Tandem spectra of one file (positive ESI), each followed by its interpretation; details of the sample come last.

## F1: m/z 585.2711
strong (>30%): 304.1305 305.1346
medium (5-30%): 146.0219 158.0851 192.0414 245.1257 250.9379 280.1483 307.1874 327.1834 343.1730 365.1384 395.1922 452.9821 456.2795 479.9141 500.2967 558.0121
Likely formula C18H19NO2 ([2M+Na]+, ion C36H38N2NaO4+). Class: Indoles and derivatives. This ion alone may not settle the call. Eluted at 5.1 min.
Peak formulas, by exact mass: 192.0414 C11H7NNaO+; 245.1257 C12H18N2NaO2+; 343.1730 C24H23O2+

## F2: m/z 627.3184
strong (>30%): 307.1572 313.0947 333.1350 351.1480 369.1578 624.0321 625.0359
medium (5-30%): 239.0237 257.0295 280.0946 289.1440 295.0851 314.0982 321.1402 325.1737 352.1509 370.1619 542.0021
Not annotated. Eluted at 5.5 min.

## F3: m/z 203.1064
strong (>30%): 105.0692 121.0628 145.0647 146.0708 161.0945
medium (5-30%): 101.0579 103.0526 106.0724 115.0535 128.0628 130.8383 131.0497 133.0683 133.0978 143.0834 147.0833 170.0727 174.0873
Composition C13H15O2+; not identified further. Eluted at 5.5 min.
Peak formulas, by exact mass: 101.0579 C5H9O2+ loss of C8H6; 103.0526 C8H7+ loss of C5H8O2; 105.0692 C8H9+ loss of C5H6O2; 115.0535 C9H7+ loss of C4H8O2; 131.0497 C9H7O+ loss of C4H8O; 145.0647 C10H9O+ loss of C3H6O; 161.0945 C11H13O+ loss of C2H2O

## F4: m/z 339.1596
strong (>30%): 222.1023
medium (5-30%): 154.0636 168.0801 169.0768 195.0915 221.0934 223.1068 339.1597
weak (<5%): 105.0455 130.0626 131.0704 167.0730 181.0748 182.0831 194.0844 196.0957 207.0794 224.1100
Likely formula C22H18N4 ([M+H]+, ion C22H19N4+). Class: Indoles and derivatives. Eluted at 5.7 min.
Peak formulas, by exact mass: 154.0636 C11H8N+ loss of C11H11N3; 168.0801 C12H10N+ loss of C10H9N3; 169.0768 C11H9N2+ loss of C11H10N2; 195.0915 C13H11N2+ loss of C9H8N2; 222.1023 C14H12N3+ loss of C8H7N; 339.1597 precursor
Possible structures for C22H18N4 [M+H]+ (probability): 2,5-bis(3-indolylmethyl)pyrazine, c1ccc2c(Cc3cnc(Cc4c[nH]c5ccccc45)cn3)c[nH]c2c1 0.45; not listed 0.55

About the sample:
Source given for the study: environmental samples
Acquired on: maXis
Preparation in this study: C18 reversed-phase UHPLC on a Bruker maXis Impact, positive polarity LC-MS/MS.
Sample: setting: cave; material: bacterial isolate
Dataset: Cave Bacteria Metabolic Profiling
Tags: Cave Bacteria
